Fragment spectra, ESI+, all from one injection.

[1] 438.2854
95.0856  89 C7H11+, 97.0649  48 C6H9O+, 109.0649  123 C7H9O+, 207.1381  64 C13H19O2+, 224.1646  60 C13H22NO2+, 242.1755  208 C13H24NO3+ (loss of C11H16O3), 366.2429  57 C24H32NO2+ (loss of H8O4), 384.2538  187 C24H34NO3+ (loss of 3 H2O), 402.2644  1000 C24H36NO4+ (loss of 2 H2O), 420.2749  786 C24H38NO5+ (loss of H2O)
-> The ion is C24H40NO6+. It comes off at 8.9 min.

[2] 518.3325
87.0443  387 C4H7O2+, 89.0597  196 C4H9O2+, 103.0391  1000 C4H7O3+, 131.0705  281 C6H11O3+, 133.0647  256 C9H9O+, 161.0963  200 C11H13O+, 175.1120  328 C12H15O+, 219.1384  246 C14H19O2+, 413.2178  299, 427.2335  385
-> Ion C26H48NO9+, likely [M+NH4]+ of C26H44O9; structure open. It comes off at 9.0 min.

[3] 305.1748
83.0857  64 C6H11+, 107.0857  51 C8H11+ (loss of C10H14O4), 109.0651  62 C7H9O+ (loss of C11H16O3), 151.0756  105 C9H11O2+ (loss of C9H14O2), 203.1069  54 C13H15O2+ (loss of C5H10O2), 245.1537  46 C16H21O2+ (loss of C2H4O2), 259.1702  53 C17H23O2+ (loss of CH2O2), 263.1643  114 C16H23O3+ (loss of C2H2O), 287.1644  101 C18H23O3+ (loss of H2O), 305.1740  1000 C18H25O4+ precursor
-> The ion is C18H25O4+. It comes off at 9.1 min.

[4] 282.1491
167.0858  708 C13H11+ (loss of C5H9NO2), 194.0967  74 C14H12N+ (loss of C4H8O2), 195.0806  1000 C14H11O+ (loss of C4H9NO), 212.1072  490 C14H14NO+ (loss of C4H6O), 282.1498  51 C18H20NO2+ precursor
-> Ion C18H20NO2+, likely [M+H]+ of C18H19NO2; structure open. It comes off at 9.1 min.
Chance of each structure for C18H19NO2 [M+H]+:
- CCCC(=O)NC(C(=O)c1ccccc1)c1ccccc1 (in silico) (7%)
- 2-methyl-N-(2-oxo-1,2-diphenylethyl)propanamide, CC(C)C(=O)NC(C(=O)c1ccccc1)c1ccccc1 (5%)
- something else (88%)

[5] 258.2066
81.0701  134 C6H9+ (loss of C8H19NO3), 95.0857  120 C7H11+ (loss of C7H17NO3), 107.0856  103 C8H11+ (loss of C6H17NO3), 121.1013  118 C9H13+ (loss of C5H15NO3), 163.1483  245 C12H19+ (loss of C2H9NO3), 180.1748  246 C12H22N+ (loss of C2H6O3), 187.1482  135 C14H19+ (loss of H9NO3), 223.1696  295 C14H23O2+ (loss of H2O + NH3), 226.1805  1000 C13H24NO2+ (loss of CH4O), 241.1801  135 C14H25O3+ (loss of NH3)
-> The ion is C14H28NO3+. It comes off at 9.1 min.

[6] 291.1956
95.0857  114 C7H11+ (loss of C11H16O3), 107.0853  92 C8H11+ (loss of C10H16O3), 133.1011  132 C10H13+ (loss of C8H14O3), 175.1123  127 C12H15O+ (loss of C6H12O2), 203.1430  104 C14H19O+ (loss of C4H8O2), 229.1588  134 C16H21O+ (loss of C2H6O2), 231.1743  285 C16H23O+ (loss of C2H4O2), 255.1743  159 C18H23O+ (loss of 2 H2O), 273.1850  1000 C18H25O2+ (loss of H2O), 291.1951  513 C18H27O3+ precursor
-> Ion C18H27O3+, likely [M+H]+ of C18H26O3; structure open. It comes off at 9.1 min.

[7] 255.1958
95.0856  388 C7H11+ (loss of C8H16O3), 107.0856  392 C8H11+ (loss of C7H16O3), 109.1013  724 C8H13+ (loss of C7H14O3), 121.1012  408 C9H13+ (loss of C6H14O3), 137.0962  272 C9H13O+ (loss of C6H14O2), 161.1327  272 C12H17+ (loss of C3H10O3), 177.1638  291 C13H21+ (loss of C2H6O3), 191.1795  742 C14H23+ (loss of CH2O2 + H2O), 219.1746  433 C15H23O+ (loss of 2 H2O), 237.1851  1000 C15H25O2+ (loss of H2O)
-> The ion is C15H27O3+. It comes off at 9.3 min.

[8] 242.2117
81.0701  157 C6H9+ (loss of C8H19NO2), 83.0857  112 C6H11+ (loss of C8H17NO2), 93.0700  94 C7H9+ (loss of C7H19NO2), 95.0856  274 C7H11+ (loss of C7H17NO2), 109.1013  164 C8H13+ (loss of C6H15NO2), 133.1013  92 C10H13+ (loss of C4H15NO2), 175.1483  142 C13H19+ (loss of CH9NO2), 210.1854  287 C13H24NO+ (loss of CH4O), 225.1852  99 C14H25O2+ (loss of NH3), 242.2118  1000 C14H28NO2+ precursor
-> The ion is C14H28NO2+. It comes off at 9.3 min.

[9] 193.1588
81.0701  257 C6H9+ (loss of C7H12O), 93.0700  226 C7H9+ (loss of C6H12O), 95.0856  413 C7H11+ (loss of C6H10O), 105.0700  226 C8H9+ (loss of C5H12O), 109.1012  232 C8H13+ (loss of C5H8O), 119.0858  330 C9H11+ (loss of C4H10O), 133.1013  376 C10H13+ (loss of C3H8O), 147.1170  268 C11H15+ (loss of C2H6O), 175.1483  893 C13H19+ (loss of H2O), 193.1588  1000 C13H21O+ precursor
-> The ion is C13H21O+. Possibly formed in the source. It comes off at 9.4 min.

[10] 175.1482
81.0701  123 C6H9+ (loss of C7H10), 91.0542  130 C7H7+ (loss of C6H12), 93.0701  151 C7H9+ (loss of C6H10), 105.0700  223 C8H9+ (loss of C5H10), 119.0855  426 C9H11+ (loss of C4H8), 133.1012  396 C10H13+ (loss of C3H6), 147.1171  230 C11H15+ (loss of C2H4), 151.9390  131, 157.1019  192, 175.1482  1000 C13H19+ precursor
-> The ion is C13H19+. Possibly formed in the source. It comes off at 9.4 min.

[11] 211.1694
81.0702  495 C6H9+ (loss of C7H14O2), 95.0857  1000 C7H11+ (loss of C6H12O2), 107.0858  668 C8H11+ (loss of C5H12O2), 109.1014  850 C8H13+ (loss of C5H10O2), 111.0806  554 C7H11O+ (loss of C6H12O), 123.0807  457, 133.1012  517 C10H13+ (loss of C3H10O2), 147.1170  443 C11H15+ (loss of C2H8O2), 151.1120  998 C10H15O+ (loss of C3H8O), 175.1484  890 C13H19+ (loss of 2 H2O)
-> The ion is C13H23O2+. It comes off at 9.4 min.

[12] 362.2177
85.0649  255 C5H9O+, 95.0855  178 C7H11+, 97.0649  883 C6H9O+, 99.0442  1000 C5H7O2+, 101.0599  419 C5H9O2+, 111.0806  413 C7H11O+, 113.0598  540 C6H9O2+, 115.0756  181 C6H11O2+, 123.0806  312, 157.0860  182 C8H13O3+
-> Ion C17H32NO7+, likely [M+NH4]+ of C17H28O7; structure open. It comes off at 9.4 min.

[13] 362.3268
95.0856  60 C7H11+, 97.0649  193 C6H9O+, 99.0442  249 C5H7O2+, 101.0599  118 C5H9O2+, 102.0915  75 C5H12NO+, 111.0805  103 C7H11O+, 113.0598  158 C6H9O2+, 120.1020  163 C5H14NO2+, 123.0806  83, 362.3271  1000 C20H44NO4+ precursor
-> Ion C20H44NO4+, likely [M]+ of C20H44NO4; structure open. It comes off at 9.5 min.

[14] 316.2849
81.0701  994 C6H9+, 83.0858  791 C6H11+, 95.0857  1000 C7H11+, 97.1013  801 C7H13+, 109.1013  706 C8H13+, 111.1170  400 C8H15+, 123.1170  480 C9H15+ (loss of C9H23NO3), 245.2268  699 C18H29+ (loss of H9NO3), 263.2372  645 C18H31O+ (loss of 2 H2O + NH3), 298.2747  407 C18H36NO2+ (loss of H2O)
-> The ion is C18H38NO3+. It comes off at 9.5 min.

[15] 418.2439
101.0599  188 C5H9O2+, 111.0442  413 C6H7O2+, 129.0547  542 C6H9O3+, 147.0654  334 C6H11O4+, 183.1018  257 C10H15O3+, 201.1123  1000 C10H17O4+, 255.1594  59 C14H23O4+ (loss of C6H13NO4), 329.1599  118, 401.2176  291 C20H33O8+ (loss of NH3)
-> Tentative: (AA-BD)2 cylic (C20H32O8, [M+NH4]+), O=C1CCCCC(=O)OCCCCOC(=O)CCCCC(=O)OCCCCO1, or a close isomer. It comes off at 9.5 min.

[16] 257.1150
81.0701  72 C6H9+ (loss of C8H9NaO3), 95.0857  97 C7H11+ (loss of C7H7NaO3), 97.0650  102 C6H9O+ (loss of C8H9NaO2), 107.0856  78 C8H11+ (loss of C6H7NaO3), 109.1014  80 C8H13+ (loss of C6H5NaO3), 111.0807  70 C7H11O+ (loss of C7H7NaO2), 121.1011  77 C9H13+ (loss of C5H5NaO3), 123.0801  89, 133.1013  66 C10H13+ (loss of C4H5NaO3), 257.1153  1000 C14H18NaO3+ precursor
-> The ion is C14H18NaO3+. Another ion of the same compound would help confirm this. It comes off at 9.6 min.

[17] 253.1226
105.0336  45 C7H5O+ (loss of C10H12O), 123.0417  84, 175.0755  865 C11H11O2+ (loss of C6H6), 207.0807  91 C15H11O+ (loss of C2H6O), 235.1121  1000 C17H15O+ (loss of H2O), 253.1223  736 C17H17O2+ precursor
-> Ion C17H17O2+, likely [M+H]+ of C17H16O2; structure open. It comes off at 9.8 min.

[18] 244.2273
95.0857  469 C7H11+ (loss of C7H19NO2), 109.1014  482 C8H13+ (loss of C6H17NO2), 121.1013  616 C9H13+ (loss of C5H17NO2), 123.0803  343, 123.1167  397 C9H15+ (loss of C5H15NO2), 151.1483  437 C11H19+ (loss of C3H11NO2), 167.1070  576, 191.1796  626 C14H23+ (loss of 2 H2O + NH3), 227.2008  1000 C14H27O2+ (loss of NH3), 244.2273  601 C14H30NO2+ precursor
-> The ion is C14H30NO2+. It comes off at 9.8 min.

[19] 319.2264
95.0857  187 C7H11+, 97.0650  263 C6H9O+, 107.0857  189 C8H11+, 109.1013  205 C8H13+, 121.1017  190 C9H13+ (loss of C11H18O3), 123.0805  194, 157.1010  182 C12H13+ (loss of C8H18O3), 159.1171  542 C12H15+ (loss of C8H16O3), 301.2169  281 C20H29O2+ (loss of H2O), 319.2263  1000 C20H31O3+ precursor
-> The ion is C20H31O3+. It comes off at 9.9 min.

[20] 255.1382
91.0543  121 C7H7+ (loss of C10H12O2), 105.0336  557 C7H5O+ (loss of C10H14O), 115.0542  104 C9H7+ (loss of C8H12O2), 159.0807  133 C11H11O+ (loss of C6H8O), 194.1090  114 C15H14+•, 209.1331  236 C16H17+ (loss of CH2O2), 222.1041  189 C16H14O+•, 227.1433  124 C16H19O+ (loss of CO), 237.1291  161, 255.1388  1000 C17H19O2+ precursor
-> The ion is C17H19O2+. It comes off at 9.9 min.

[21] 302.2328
81.0701  264 C6H9+, 85.0650  411 C5H9O+, 95.0492  223 C6H7O+, 95.0856  289 C7H11+, 113.0598  1000 C6H9O2+ (loss of C10H23NO2), 131.0704  755 C6H11O3+ (loss of C10H21NO), 137.1326  128 C10H17+ (loss of C6H15NO4), 155.1432  68 C10H19O+ (loss of C6H13NO3), 267.1964  91 C16H27O3+ (loss of H2O + NH3), 285.2062  129 C16H29O4+ (loss of NH3)
-> The ion is C16H32NO4+. It comes off at 9.9 min.

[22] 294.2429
81.0701  400 C6H9+, 93.0700  388 C7H9+, 95.0857  368 C7H11+ (loss of C11H21NO2), 99.0806  818 C6H11O+ (loss of C12H21NO), 135.1168  379 C10H15+ (loss of C8H17NO2), 151.1118  434 C10H15O+ (loss of C8H17NO), 161.1328  457 C12H17+ (loss of C6H15NO2), 179.1431  1000 C12H19O+ (loss of C6H13NO), 196.1698  433 C12H22NO+ (loss of C6H10O), 277.2167  621 C18H29O2+ (loss of NH3)
-> The ion is C18H32NO2+. It comes off at 10.0 min.

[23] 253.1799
119.0856  79 C9H11+ (loss of C6H14O3), 123.0417  138, 137.0962  123 C9H13O+ (loss of C6H12O2), 147.0807  114, 165.0911  221 C10H13O2+ (loss of C5H12O), 183.1019  87 C10H15O3+ (loss of C5H10), 195.1003  62, 197.1174  1000 C11H17O3+ (loss of C4H8), 221.1539  95 C14H21O2+ (loss of CH4O), 239.1645  599 C14H23O3+ (loss of CH2)
-> The ion is C15H25O3+. It comes off at 10.1 min.

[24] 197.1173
95.0856  577 C7H11+ (loss of C4H6O3), 109.1012  1000 C8H13+ (loss of C3H4O3), 119.0857  559 C9H11+ (loss of C2H6O3), 121.1013  383 C9H13+ (loss of C2H4O3), 123.0805  879, 137.0961  757 C9H13O+ (loss of C2H4O2), 139.0756  688 C8H11O2+ (loss of C3H6O), 147.0804  518 C10H11O+ (loss of CH6O2), 179.1071  393 C11H15O2+ (loss of H2O), 197.1167  963 C11H17O3+ precursor
-> The ion is C11H17O3+. It comes off at 10.1 min.

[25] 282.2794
81.0701  356 C6H9+, 83.0858  504 C6H11+ (loss of C12H25NO), 95.0855  324 C7H11+ (loss of C11H25NO), 97.1013  528 C7H13+ (loss of C11H23NO), 109.1013  349 C8H13+ (loss of C10H23NO), 135.1169  321 C10H15+ (loss of C8H21NO), 149.1327  334 C11H17+ (loss of C7H19NO), 247.2424  404 C18H31+ (loss of H2O + NH3), 265.2531  443 C18H33O+ (loss of NH3), 282.2766  1000 C18H36NO+ precursor
-> Lipid FA 18:1 amide (C18H35NO, [M+H]+), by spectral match. It comes off at 10.2 min.

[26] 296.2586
81.0701  328 C6H9+, 95.0856  344 C7H11+, 109.1013  435 C8H13+ (loss of C10H21NO2), 127.1118  932 C8H15O+ (loss of C10H19NO), 135.1169  340 C10H15+ (loss of C8H19NO2), 153.1277  182 C10H17O+ (loss of C8H17NO), 169.1225  394 C10H17O2+ (loss of C8H17N), 261.2216  186 C18H29O+ (loss of H2O + NH3), 279.2322  1000 C18H31O2+ (loss of NH3), 296.2594  266 C18H34NO2+ precursor
-> The ion is C18H34NO2+. It comes off at 10.2 min.

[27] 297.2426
95.0856  326 C7H11+, 109.1013  926 C8H13+ (loss of C10H20O3), 121.1013  238 C9H13+ (loss of C9H20O3), 123.1169  245 C9H15+ (loss of C9H18O3), 137.0962  410 C9H13O+ (loss of C9H20O2), 139.1119  187 C9H15O+ (loss of C9H18O2), 149.1326  400 C11H17+ (loss of C7H16O3), 233.2267  227 C17H29+ (loss of CH2O2 + H2O), 261.2214  200 C18H29O+ (loss of 2 H2O), 279.2321  1000 C18H31O2+ (loss of H2O)
-> Ion C18H33O3+, likely [M+H]+ of C18H32O3; structure open. It comes off at 10.3 min.

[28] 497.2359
121.0626  316 C6H10NaO+, 123.0417  1000 C5H8NaO2+, 137.0575  546 C6H10NaO2+, 179.0683  228 C8H12NaO3+, 181.0838  147 C8H14NaO3+, 193.0836  149 C9H14NaO3+, 209.0785  137 C9H14NaO4+, 237.1104  280 C11H18NaO4+, 253.1047  129 C11H18NaO5+, 497.2352  161 C23H38NaO10+ precursor
-> Ion C23H38NaO10+, likely [M+Na]+ of C23H38O10; structure open. It comes off at 10.3 min.

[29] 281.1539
95.0855  47 C7H11+ (loss of C12H10O2), 105.0337  86 C7H5O+ (loss of C12H16O), 109.1015  61 C8H13+ (loss of C11H8O2), 119.0856  48 C9H11+ (loss of C10H10O2), 123.0802  64, 165.0900  61, 175.0756  1000 C11H11O2+ (loss of C8H10), 223.0947  138, 235.1123  54 C17H15O+ (loss of C2H6O), 263.1435  879 C19H19O+ (loss of H2O)
-> Ion C19H21O2+, likely [M+H]+ of C19H20O2; structure open. It comes off at 10.3 min.

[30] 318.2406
95.0857  81 C7H11+, 97.0650  180 C6H9O+, 99.0442  119 C5H7O2+, 101.0599  148 C5H9O2+, 109.0648  77 C7H9O+, 109.1014  61 C8H13+, 113.0599  65 C6H9O2+, 123.0805  65, 169.0856  83, 318.2410  1000 C18H33NNaO2+ precursor
-> The ion is C18H33NNaO2+. Another ion of the same compound would help confirm this. It comes off at 10.3 min.

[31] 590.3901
87.0442  538 C4H7O2+, 89.0598  158 C4H9O2+, 103.0390  1000 C4H7O3+, 121.0648  178 C8H9O+, 131.0704  188 C6H11O3+, 133.0860  126 C6H13O3+, 165.0911  139 C10H13O2+, 175.0966  136 C8H15O4+, 233.1902  185 C16H25O+, 277.2165  254 C18H29O2+
-> Ion C30H56NO10+, likely [M+NH4]+ of C30H52O10; structure open. Class: Benzene and substituted derivatives. It comes off at 10.4 min.
Chance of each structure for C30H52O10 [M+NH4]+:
- CC(C)(C)CC(C)(C)c1ccc(OCCOCCOCCOCCOCCOCCOCCOCC(=O)O)cc1 (in silico) (18%)
- CCCCCCCCc1ccc(OCCOCCOCCOCCOCCOCCOCCOCC(=O)O)cc1 (7%)
- something else (75%)

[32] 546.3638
87.0442  590 C4H7O2+, 89.0598  157 C4H9O2+, 103.0391  1000 C4H7O3+, 121.0649  243 C8H9O+, 131.0704  320 C6H11O3+, 165.0911  184 C10H13O2+, 175.0967  176 C8H15O4+, 233.1903  180 C16H25O+, 277.2166  236 C18H29O2+, 417.2123  168 C20H33O9+ (loss of C8H19N)
-> Ion C28H52NO9+, likely [M+NH4]+ of C28H48O9; structure open. Class: Benzene and substituted derivatives. It comes off at 10.4 min.
Chance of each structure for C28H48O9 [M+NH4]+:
- CC(C)(C)CC(C)(C)c1ccc(OCCOCCOCCOCCOCCOCCOCC(=O)O)cc1 (in silico) (22%)
- CCCCCCCCc1ccc(OCCOCCOCCOCCOCCOCCOCC(=O)O)cc1 (6%)
- something else (72%)

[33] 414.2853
87.0442  1000 C4H7O2+, 103.0390  478 C4H7O3+, 121.0648  283 C8H9O+, 133.0649  206 C9H9O+, 135.0805  371 C9H11O+, 153.0911  291 C9H13O2+, 165.0911  251 C10H13O2+, 221.1175  680 C13H17O3+ (loss of C9H23NO3), 239.1280  275 C13H19O4+ (loss of C9H21NO2), 285.1335  653 C14H21O6+ (loss of C8H19N)
-> The ion is C22H40NO6+. It comes off at 10.4 min.

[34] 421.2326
141.0885  17 C6H14NaO2+, 146.9819  347 C2H5NaO4P+, 203.0444  62 C6H13NaO4P+, 221.0552  112 C6H15NaO5P+, 321.1440  305 C12H27NaO6P+ (loss of C6H12O), 421.2331  1000 C18H39NaO7P+ precursor
-> Ion C18H39NaO7P+, likely [M+Na]+ of C18H39O7P; structure open. Class: Organic phosphoric acids and derivatives. It comes off at 10.4 min.
Chance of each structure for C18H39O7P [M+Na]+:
- Tri(butoxyethyl)phosphate, CCCCOCCOP(=O)(OCCOCCCC)OCCOCCCC (17%)
- something else (83%)

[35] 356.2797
89.0598  230, 93.0700  59 C7H9+, 121.0649  537 C8H9O+, 133.0860  158, 139.0754  58 C8H11O2+, 165.0912  452 C10H13O2+ (loss of C10H25NO2), 227.1281  1000 C12H19O4+ (loss of C8H19N), 320.2563  399
-> The ion is C20H38NO4+. It comes off at 10.5 min.

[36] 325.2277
109.1014  56 C8H13+, 123.0418  129, 176.1072  503 C11H14NO+ (loss of C10H15N), 179.0677  70, 209.0788  56, 237.1100  191, 267.1205  94, 281.1652  229 C18H21N2O+ (loss of C3H8), 296.1887  114 C19H24N2O+•, 325.2278  1000 C21H29N2O+ precursor
-> The ion is C21H29N2O+. Class: Benzene and substituted derivatives. It comes off at 10.5 min.

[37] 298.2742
81.0701  902 C6H9+, 83.0857  469 C6H11+, 85.1013  375 C6H13+, 95.0856  1000 C7H11+, 97.1013  516 C7H13+, 109.1013  482 C8H13+ (loss of C10H23NO2), 155.1431  690 C10H19O+ (loss of C8H17NO), 245.2266  404 C18H29+ (loss of 2 H2O + NH3), 263.2372  370 C18H31O+ (loss of H2O + NH3), 298.2747  285 C18H36NO2+ precursor
-> The ion is C18H36NO2+. Class: Fatty Acyls. It comes off at 10.5 min.

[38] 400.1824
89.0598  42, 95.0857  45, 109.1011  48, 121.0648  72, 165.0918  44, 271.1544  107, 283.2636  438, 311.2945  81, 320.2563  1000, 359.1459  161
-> No annotation. It comes off at 10.5 min.

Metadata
Source given for the study: environmental samples
Acquired on: Q Exactive
This injection: material: seawater dissolved organic matter extract; extract: PPL solid-phase extraction, methanol eluate; setting: dark incubation experiment
Title: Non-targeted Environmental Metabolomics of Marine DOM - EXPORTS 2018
